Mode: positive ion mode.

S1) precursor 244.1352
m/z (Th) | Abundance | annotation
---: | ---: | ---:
142.0638 | 999 | C10H8N+
115.0540 | 877 | C9H7+
198.1286 | 445 | C14H16N+
130.0636 | 436 | 
226.1245 | 238 | 
186.1292 | 191 | 
69.0686 | 187 | C5H9+
118.0658 | 187 | C8H8N+
170.0576 | 178 | 
116.0575 | 155 | 
143.0674 | 120 | 
160.0802 | 115 | 
158.0603 | 111 | C10H8NO+
188.0653 | 104 | 
Assignment: C15H18NO2+; most likely C15H17NO2 as [M+H]+. No structure assigned. Confidence 0.91. RT = 6.2 min.
Chance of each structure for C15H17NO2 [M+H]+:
  CC(C)=CCc1ccc2c(C(=O)CO)c[nH]c2c1 (in silico): 13%
  CC(C)=CCC12CC(=O)OC1Nc1ccccc12: 5%
  CC(C)=CCC1(CC=O)C(=O)Nc2ccccc21: 3%
  something else: 79%

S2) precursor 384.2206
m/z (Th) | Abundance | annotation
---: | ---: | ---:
384.2160 | 999 | C23H30NO4+ (precursor)
178.0495 | 314 | C9H8NO3+
179.0567 | 268 | C9H9NO3+•
150.0547 | 158 | C8H8NO2+
177.0656 | 91 | 
151.0611 | 77 | 
96.0441 | 44 | C5H6NO+
123.0665 | 42 | C7H9NO+•
180.0596 | 37 | 
189.0662 | 31 | 
178.0711 | 22 | 
217.0969 | 22 | 
122.0593 | 18 | C7H8NO+
203.0807 | 18 | 
Assignment: C23H30NO4+; most likely C23H29NO4 as [M+H]+. No structure assigned. Confidence 0.94. RT = 6.4 min.
Chance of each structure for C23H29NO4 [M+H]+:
  Chartarlactam E, CC1CCC2C(C)(C)C(=O)CCC2(C)C12Cc1c(O)cc3c(c1O2)CNC3=O: 14%
  CC1CCC2C(C)(C)C(=O)CCC23Oc2c(cc(O)c4c2CNC4=O)CC13C: 8%
  CC1CCC2C(C)(C)C3OC3CC23Oc2c(c(O)cc4c2CNC4=O)CC13C: 6%
  something else: 72%

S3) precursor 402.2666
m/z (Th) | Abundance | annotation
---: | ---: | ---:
402.2625 | 999 | C24H36NO4+ (precursor)
192.0654 | 549 | C10H10NO3+
384.2547 | 333 | C24H34NO3+
218.0806 | 178 | C12H12NO3+
177.0430 | 173 | 
178.0497 | 121 | C9H8NO3+
193.0727 | 102 | C10H11NO3+•
232.0955 | 102 | C13H14NO3+
385.2549 | 92 | 
204.0654 | 91 | C11H10NO3+
149.0474 | 85 | C8H7NO2+•
164.0721 | 82 | 
161.0470 | 60 | C9H7NO2+•
81.0687 | 53 | C6H9+
Assignment: C24H36NO4+; most likely C24H35NO4 as [M+H]+. No structure assigned. Confidence 0.94. RT = 6.4 min

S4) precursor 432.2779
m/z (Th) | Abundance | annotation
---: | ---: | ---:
414.2625 | 999 | C25H36NO4+
222.0751 | 629 | C11H12NO4+
415.2675 | 357 | 
204.0643 | 229 | C11H10NO3+
223.0788 | 88 | 
191.0569 | 85 | 
178.0498 | 82 | C9H8NO3+
189.0926 | 64 | 
192.0642 | 59 | C10H10NO3+
176.0696 | 57 | C10H10NO2+
205.0729 | 57 | 
234.0770 | 55 | C12H12NO4+
203.0703 | 52 | C12H11O3+
230.0789 | 52 | 
Assignment: C25H38NO5+; most likely C25H37NO5 as [M+H]+. No structure assigned. Confidence 0.96. RT = 6.6 min

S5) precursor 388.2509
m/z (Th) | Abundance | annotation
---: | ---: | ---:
178.0492 | 999 | C9H8NO3+
234.1123 | 152 | C13H16NO3+
370.2361 | 128 | C23H32NO3+
179.0533 | 108 | 
150.0546 | 104 | C8H8NO2+
190.0493 | 75 | C10H8NO3+
204.0653 | 64 | C11H10NO3+
122.0236 | 59 | C6H4NO2+
161.0589 | 54 | C10H9O2+
137.1316 | 49 | C10H17+
189.0909 | 49 | C12H13O2+
232.0954 | 47 | C13H14NO3+
218.0804 | 40 | C12H12NO3+
302.1743 | 38 | 
Assignment: C23H34NO4+; most likely C23H33NO4 as [M+H]+. No structure assigned. Likely class: Prenol lipids. Confidence 0.97. RT = 6.7 min

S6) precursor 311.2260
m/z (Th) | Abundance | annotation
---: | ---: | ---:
109.1004 | 999 | C8H13+
293.2111 | 598 | C18H29O3+
119.0861 | 565 | C9H11+
177.1626 | 476 | C13H21+
121.1017 | 473 | C9H13+
107.0847 | 449 | C8H11+
163.1466 | 437 | C12H19+
135.1150 | 404 | 
115.0386 | 357 | C5H7O3+
93.0687 | 351 | C7H9+
91.0548 | 348 | C7H7+
81.0698 | 336 | C6H9+
79.0538 | 333 | C6H7+
67.0546 | 309 | C5H7+
Assignment: The ion is C18H31O4+. Confidence 0.91. RT = 6.7 min

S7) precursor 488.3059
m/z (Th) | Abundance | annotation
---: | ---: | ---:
470.2883 | 999 | C28H40NO5+
452.2789 | 361 | C28H38NO4+
216.0648 | 329 | C12H10NO3+
471.2914 | 270 | 
260.0920 | 167 | C14H14NO4+
204.0650 | 139 | C11H10NO3+
453.2790 | 130 | 
232.0967 | 113 | C13H14NO3+
190.0495 | 101 | C10H8NO3+
278.1012 | 94 | C14H16NO5+
178.0481 | 87 | 
189.0877 | 77 | 
440.2784 | 71 | C27H38NO4+
95.0849 | 69 | C7H11+
Assignment: C28H42NO6+; most likely C28H41NO6 as [M+H]+. No structure assigned. Confidence 0.97. RT = 6.8 min

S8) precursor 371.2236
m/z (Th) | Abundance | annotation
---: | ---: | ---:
353.2103 | 999 | C23H29O3+
163.0384 | 579 | C9H7O3+
165.0542 | 388 | C9H9O3+
354.2140 | 216 | 
81.0695 | 177 | C6H9+
217.0859 | 120 | C13H13O3+
371.2190 | 115 | C23H31O4+ (precursor)
229.0857 | 75 | C14H13O3+
179.0323 | 67 | C9H7O4+
151.0382 | 66 | C8H7O3+
355.2237 | 59 | 
297.1461 | 57 | C19H21O3+
79.0535 | 55 | C6H7+
166.0576 | 54 | 
Assignment: The ion is C23H31O4+. Confidence 1.00. RT = 7.3 min.
Chance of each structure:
  Daurichromenic acid, CC(C)=CCCC(C)=CCCC1(C)C=Cc2c(cc(C)c(C(=O)O)c2O)O1 as [M+H]+: 10%
  CC(C)=CCCC(C)=CCCC1(C)Oc2c(C=O)c(CO)cc(O)c2CC1O as [M+H-H2O]+: 10%
  something else: 80%

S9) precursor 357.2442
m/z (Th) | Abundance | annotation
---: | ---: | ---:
163.0377 | 999 | C9H7O3+
357.2428 | 672 | C23H33O3+ (precursor)
165.0549 | 296 | C9H9O3+
135.0444 | 191 | C8H7O2+
107.0485 | 135 | C7H7O+
137.0588 | 135 | C8H9O2+
164.0409 | 120 | 
151.0353 | 108 | 
219.1010 | 102 | C13H15O3+
153.0553 | 90 | C8H9O3+
169.0469 | 79 | 
81.0681 | 75 | 
189.0915 | 71 | C12H13O2+
137.1331 | 66 | C10H17+
Assignment: C23H33O3+; most likely C23H32O3 as [M+H]+. No structure assigned. Confidence 0.82. RT = 7.4 min.
Chance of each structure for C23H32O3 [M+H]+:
  CC(C)=CCCC(C)=CCCC(C)=CCc1c(O)cc(C)c(C=O)c1O: 14%
  1-Formylneogrifolin, CC(C)=CCCC(C)=CCCC(C)=CCc1c(C)c(C=O)cc(O)c1O: 7%
  something else: 79%

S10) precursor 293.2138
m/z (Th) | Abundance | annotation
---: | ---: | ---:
95.0847 | 999 | C7H11+
105.0697 | 662 | C8H9+
81.0695 | 638 | C6H9+
91.0537 | 604 | C7H7+
109.1009 | 571 | C8H13+
67.0539 | 490 | C5H7+
79.0532 | 410 | C6H7+
119.0847 | 404 | C9H11+
133.1006 | 364 | C10H13+
93.0689 | 344 | C7H9+
107.0861 | 329 | C8H11+
117.0694 | 318 | C9H9+
145.1006 | 293 | C11H13+
105.0433 | 254 | 
Assignment: The ion is C18H29O3+. Confidence 1.00. RT = 7.6 min

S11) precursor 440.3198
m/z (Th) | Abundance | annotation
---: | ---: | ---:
230.1161 | 999 | C14H16NO2+
440.3143 | 880 | C28H42NO3+ (precursor)
231.1203 | 207 | 
422.3047 | 115 | C28H40NO2+
187.0620 | 90 | 
105.0689 | 55 | C8H9+
188.0707 | 49 | C11H10NO2+
143.0871 | 41 | 
178.0476 | 32 | 
347.1280 | 32 | 
232.0582 | 31 | 
409.1920 | 30 | 
425.3094 | 30 | 
133.1013 | 28 | 
Assignment: The ion is C28H42NO3+. Confidence 0.91. RT = 7.7 min

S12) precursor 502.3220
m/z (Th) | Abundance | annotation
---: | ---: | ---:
484.3038 | 999 | C29H42NO5+
292.1176 | 426 | C15H18NO5+
438.2992 | 338 | C28H40NO3+
246.1119 | 319 | C14H16NO3+
178.0497 | 186 | C9H8NO3+
192.0648 | 184 | C10H10NO3+
190.0488 | 168 | C10H8NO3+
204.0637 | 135 | C11H10NO3+
485.3080 | 118 | 
348.1799 | 113 | C19H26NO5+
248.1273 | 110 | C14H18NO3+
205.0721 | 93 | 
174.0142 | 84 | 
293.1204 | 78 | 
Assignment: C29H44NO6+; most likely C29H43NO6 as [M+H]+. No structure assigned. Confidence 0.97. RT = 7.8 min

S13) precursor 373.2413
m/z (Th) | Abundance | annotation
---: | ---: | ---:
163.0381 | 999 | C9H7O3+
355.2251 | 612 | C23H31O3+
353.2109 | 281 | 
165.0523 | 104 | 
356.2270 | 102 | 
81.0692 | 87 | C6H9+
354.2116 | 84 | 
135.0435 | 80 | C8H7O2+
205.0836 | 76 | 
95.0852 | 67 | C7H11+
107.0486 | 55 | C7H7O+
145.0269 | 51 | 
337.2188 | 48 | 
371.2187 | 44 | 
Assignment: C23H33O4+; most likely C23H32O4 as [M+H]+. No structure assigned. Confidence 0.94. RT = 7.9 min

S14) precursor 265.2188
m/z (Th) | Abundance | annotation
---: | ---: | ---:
189.1642 | 999 | C14H21+
95.0861 | 718 | C7H11+
91.0533 | 709 | C7H7+
119.0848 | 603 | C9H11+
107.0835 | 534 | 
109.1002 | 527 | C8H13+
105.0701 | 498 | C8H9+
81.0694 | 487 | C6H9+
67.0543 | 475 | C5H7+
133.1029 | 411 | 
137.0950 | 397 | C9H13O+
121.1016 | 376 | C9H13+
147.1172 | 343 | C11H15+
173.1328 | 316 | 
Assignment: The ion is C17H29O2+. Confidence 0.99. RT = 7.9 min

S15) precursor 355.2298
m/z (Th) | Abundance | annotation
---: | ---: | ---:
163.0385 | 999 | C9H7O3+
355.2249 | 457 | C23H31O3+ (precursor)
165.0541 | 214 | C9H9O3+
107.0477 | 119 | 
145.0269 | 114 | 
164.0419 | 93 | 
135.0435 | 89 | C8H7O2+
81.0670 | 68 | 
105.0693 | 60 | C8H9+
231.1000 | 52 | C14H15O3+
215.1068 | 47 | C14H15O2+
219.1015 | 40 | 
205.0863 | 36 | 
82.0749 | 33 | 
Assignment: The ion is C23H31O3+. Confidence 0.98. RT = 8.0 min

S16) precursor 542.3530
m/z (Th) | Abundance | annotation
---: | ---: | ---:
524.3350 | 999 | C32H46NO5+
506.3255 | 453 | C32H44NO4+
525.3387 | 389 | 
137.0957 | 377 | C9H13O+
178.0489 | 186 | C9H8NO3+
507.3267 | 140 | 
109.1009 | 117 | C8H13+
119.0850 | 95 | C9H11+
332.1478 | 85 | C18H22NO5+
216.0660 | 75 | C12H10NO3+
190.0497 | 65 | C10H8NO3+
526.3443 | 59 | 
163.0369 | 59 | 
67.0537 | 59 | C5H7+
Assignment: The ion is C32H48NO6+. Confidence 0.97. RT = 8.1 min

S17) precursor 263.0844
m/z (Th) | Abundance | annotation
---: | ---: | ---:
167.0590 | 999 | C11H7N2+
140.0494 | 738 | C10H6N+
185.0710 | 700 | 
213.0656 | 187 | C12H9N2O2+
166.0519 | 150 | C11H6N2+•
81.0701 | 142 | 
168.0625 | 139 | 
189.1618 | 128 | 
263.0810 | 115 | C16H11N2O2+ (precursor)
141.0493 | 115 | 
205.0775 | 94 | 
186.0716 | 85 | 
214.0767 | 81 | 
91.0557 | 81 | 
Assignment: C16H11N2O2+; most likely C16H10N2O2 as [M+H]+. No structure assigned. Confidence 0.97. RT = 8.1 min.
Chance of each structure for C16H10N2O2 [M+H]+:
  furan-2-yl(9H-pyrido[3,4-b]indol-1-yl)methanone, O=C(c1ccco1)c1nccc2c1[nH]c1ccccc12: 49%
  something else: 51%

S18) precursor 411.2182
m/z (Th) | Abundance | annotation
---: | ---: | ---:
411.2130 | 999 | 
201.0155 | 242 | C9H6NaO4+
203.0300 | 57 | C9H8NaO4+
393.1977 | 30 | 
163.0391 | 27 | C9H7O3+
395.2159 | 24 | 
202.0207 | 23 | 
409.2070 | 23 | 
233.0906 | 20 | 
353.2047 | 17 | 
264.0815 | 17 | 
354.2154 | 16 | 
137.1291 | 15 | 
371.1652 | 14 | 
Assignment: The ion is C23H32NaO5+. Likely class: Prenol lipids. Confidence 0.90. RT = 8.2 min

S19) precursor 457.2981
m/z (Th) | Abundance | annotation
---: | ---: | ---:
439.2840 | 999 | C28H39O4+
411.2865 | 449 | C27H39O3+
379.2682 | 432 | 
187.0774 | 404 | 
369.2792 | 400 | C25H37O2+
421.2730 | 367 | C28H37O3+
211.1139 | 364 | 
130.0495 | 362 | 
393.2797 | 331 | C27H37O2+
173.0962 | 317 | C12H13O+
109.1010 | 277 | C8H13+
95.0851 | 254 | C7H11+
413.2688 | 235 | C26H37O4+
239.1415 | 223 | C17H19O+
Assignment: The ion is C28H41O5+. Confidence 0.94. RT = 8.2 min

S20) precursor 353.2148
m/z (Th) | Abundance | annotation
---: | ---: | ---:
353.2105 | 999 | C23H29O3+ (precursor)
163.0380 | 639 | C9H7O3+
297.1466 | 165 | C19H21O3+
243.0990 | 99 | 
203.0663 | 89 | 
107.0485 | 87 | C7H7O+
217.0879 | 73 | 
107.0842 | 72 | C8H11+
135.0444 | 70 | C8H7O2+
95.0846 | 64 | C7H11+
166.0552 | 63 | 
257.1164 | 57 | C16H17O3+
91.0561 | 56 | 
121.0652 | 54 | C8H9O+
Assignment: The ion is C23H29O3+. Confidence 0.96. RT = 8.6 min

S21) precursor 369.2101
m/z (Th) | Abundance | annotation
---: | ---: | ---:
179.0333 | 999 | C9H7O4+
353.2105 | 849 | 
219.0643 | 451 | C12H11O4+
163.0385 | 380 | C9H7O3+
369.2047 | 301 | C23H29O4+ (precursor)
217.0486 | 264 | C12H9O4+
151.0383 | 218 | C8H7O3+
245.0804 | 210 | C14H13O4+
175.0749 | 185 | C11H11O2+
203.0334 | 159 | C11H7O4+
273.1118 | 126 | C16H17O4+
81.0697 | 104 | C6H9+
95.0849 | 94 | C7H11+
109.1006 | 88 | C8H13+
Assignment: The ion is C23H29O4+. Confidence 0.99. RT = 8.7 min

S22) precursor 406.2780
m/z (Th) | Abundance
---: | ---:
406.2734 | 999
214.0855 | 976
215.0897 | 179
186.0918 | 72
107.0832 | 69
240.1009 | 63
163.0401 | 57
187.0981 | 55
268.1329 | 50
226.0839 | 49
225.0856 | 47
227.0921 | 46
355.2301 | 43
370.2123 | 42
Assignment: Unassigned. RT = 9.2 min

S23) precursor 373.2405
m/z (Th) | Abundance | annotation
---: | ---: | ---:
165.0536 | 999 | C9H9O3+
163.0382 | 906 | C9H7O3+
373.2361 | 548 | C23H33O4+ (precursor)
353.2100 | 384 | 
355.2249 | 375 | C23H31O3+
354.2106 | 118 | 
135.0437 | 117 | C8H7O2+
356.2283 | 112 | 
164.0413 | 102 | 
166.0575 | 85 | 
81.0694 | 84 | C6H9+
231.1000 | 64 | C14H15O3+
179.0689 | 61 | C10H11O3+
299.1637 | 59 | C19H23O3+
Assignment: C23H33O4+; most likely C23H32O4 as [M+H]+. No structure assigned. Confidence 0.92. RT = 9.7 min

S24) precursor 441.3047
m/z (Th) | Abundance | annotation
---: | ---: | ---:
423.2878 | 999 | C28H39O3+
211.1109 | 420 | C15H15O+
441.2986 | 402 | C28H41O4+ (precursor)
123.1152 | 390 | 
424.2945 | 377 | C28H40O3+•
173.0945 | 240 | C12H13O+
381.2796 | 238 | C26H37O2+
397.2697 | 197 | 
425.3053 | 186 | 
95.0854 | 168 | C7H11+
405.2810 | 167 | 
171.0807 | 146 | C12H11O+
69.0691 | 144 | C5H9+
421.2291 | 143 | 
Assignment: The ion is C28H41O4+. Confidence 0.98. RT = 9.7 min

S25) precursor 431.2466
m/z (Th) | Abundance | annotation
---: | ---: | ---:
353.2104 | 999 | C23H29O3+
163.0382 | 612 | C9H7O3+
354.2141 | 263 | 
297.1490 | 156 | C19H21O3+
229.0850 | 149 | C14H13O3+
263.0913 | 125 | C14H15O5+
165.0541 | 98 | C9H9O3+
203.0693 | 98 | C12H11O3+
325.2164 | 72 | C22H29O2+
217.0853 | 67 | C13H13O3+
164.0415 | 60 | 
189.0542 | 54 | C11H9O3+
177.0531 | 53 | C10H9O3+
223.0601 | 53 | C11H11O5+
Assignment: The ion is C25H35O6+. Confidence 1.00. RT = 9.7 min

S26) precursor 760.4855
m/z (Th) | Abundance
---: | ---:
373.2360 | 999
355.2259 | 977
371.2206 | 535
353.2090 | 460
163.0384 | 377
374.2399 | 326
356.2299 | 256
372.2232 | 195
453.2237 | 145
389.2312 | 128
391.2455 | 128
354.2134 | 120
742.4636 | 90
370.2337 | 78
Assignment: No confident match or formula. RT = 9.8 min

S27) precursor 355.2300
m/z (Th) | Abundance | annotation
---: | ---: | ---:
163.0383 | 999 | C9H7O3+
355.2254 | 278 | C23H31O3+ (precursor)
165.0535 | 127 | C9H9O3+
135.0424 | 103 | 
107.0493 | 89 | C7H7O+
164.0408 | 82 | 
231.1007 | 45 | C14H15O3+
145.0276 | 40 | 
151.0391 | 40 | 
219.0997 | 35 | 
299.1635 | 29 | 
95.0849 | 29 | 
353.2097 | 28 | 
81.0687 | 27 | 
Assignment: The ion is C23H31O3+. Confidence 0.98. Co-elutes with S26, which gives this ion as a fragment: possibly formed in the source. RT = 9.8 min

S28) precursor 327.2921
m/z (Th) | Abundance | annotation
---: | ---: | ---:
69.0694 | 999 | C5H9+
169.1214 | 407 | C10H17O2+
81.0695 | 342 | C6H9+
125.1320 | 318 | C9H17+
71.0839 | 304 | 
95.0853 | 289 | C7H11+
193.1568 | 265 | 
83.0847 | 263 | C6H11+
151.1102 | 250 | 
137.1320 | 228 | C10H17+
127.0758 | 221 | C7H11O2+
107.0856 | 213 | C8H11+
97.1013 | 191 | C7H13+
79.0543 | 186 | C6H7+
Assignment: C20H39O3+; most likely C20H38O3 as [M+H]+. No structure assigned. Confidence 0.72. RT = 9.9 min

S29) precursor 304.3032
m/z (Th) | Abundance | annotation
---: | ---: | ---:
304.2993 | 999 | C21H38N+ (precursor)
91.0536 | 644 | C7H7+
212.2360 | 233 | C14H30N+
149.0235 | 79 | 
58.0657 | 73 | C3H8N+
92.0591 | 47 | 
213.2417 | 34 | 
133.0623 | 17 | 
95.0849 | 17 | 
107.0530 | 17 | 
71.0834 | 16 | 
177.1637 | 16 | 
219.0854 | 16 | 
214.2367 | 16 | 
Assignment: Benzododecinium, CCCCCCCCCCCC[N+](C)(C)Cc1ccccc1 or a close isomer (C21H38N, [M]+). Confidence 0.91. RT = 9.9 min.
Chance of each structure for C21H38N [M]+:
  Benzododecinium, CCCCCCCCCCCC[N+](C)(C)Cc1ccccc1: 91%
  something else: 9%

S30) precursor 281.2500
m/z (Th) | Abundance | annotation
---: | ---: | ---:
95.0849 | 999 | C7H11+
134.0959 | 964 | 
69.0696 | 758 | C5H9+
133.1006 | 754 | C10H13+
55.0539 | 710 | C4H7+
83.0848 | 654 | C6H11+
97.1012 | 651 | C7H13+
109.1008 | 595 | C8H13+
123.1166 | 531 | C9H15+
161.1311 | 525 | 
245.2264 | 510 | C18H29+
81.0691 | 509 | C6H9+
111.1163 | 454 | C8H15+
105.0692 | 439 | C8H9+
Assignment: The ion is C18H33O2+. Confidence 1.00. RT = 10.3 min

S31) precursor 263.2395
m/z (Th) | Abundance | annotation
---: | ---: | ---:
95.0848 | 999 | C7H11+
109.0995 | 844 | 
81.0701 | 772 | C6H9+
67.0545 | 516 | C5H7+
55.0533 | 404 | C4H7+
79.0542 | 393 | C6H7+
175.1472 | 310 | C13H19+
105.0679 | 307 | 
91.0531 | 285 | C7H7+
123.1143 | 270 | 
161.1297 | 263 | 
245.2268 | 249 | C18H29+
85.0637 | 245 | C5H9O+
179.1789 | 245 | C13H23+
Assignment: The ion is C18H31O+. Confidence 1.00. RT = 10.3 min

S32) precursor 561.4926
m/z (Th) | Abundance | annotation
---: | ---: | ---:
561.4886 | 999 | C36H65O4+ (precursor)
263.2367 | 924 | C18H31O+
245.2262 | 567 | C18H29+
109.1006 | 463 | C8H13+
95.0849 | 414 | C7H11+
97.1013 | 392 | C7H13+
281.2473 | 387 | C18H33O2+
111.1164 | 359 | C8H15+
175.1469 | 314 | C13H19+
165.1283 | 299 | 
543.4778 | 273 | C36H63O3+
83.0848 | 261 | C6H11+
81.0712 | 239 | 
69.0704 | 238 | C5H9+
Assignment: The ion is C36H65O4+. Confidence 1.00. RT = 10.4 min

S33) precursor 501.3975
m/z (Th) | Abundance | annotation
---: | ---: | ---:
423.3596 | 999 | C30H47O+
205.1579 | 345 | C14H21O+
175.1489 | 225 | C13H19+
203.1775 | 178 | 
119.0860 | 161 | C9H11+
93.0700 | 158 | C7H9+
95.0847 | 147 | C7H11+
201.1643 | 147 | C15H21+
424.3618 | 143 | 
161.1305 | 142 | 
107.0846 | 137 | C8H11+
135.1178 | 135 | 
123.1174 | 128 | C9H15+
149.1312 | 125 | C11H17+
Assignment: The ion is C32H53O4+. Likely class: Prenol lipids. Confidence 1.00. RT = 10.7 min

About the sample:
Organism: Stachybotrys
Instrument: Xevo G2 Q-Tof
Dataset: Stachybotrys at
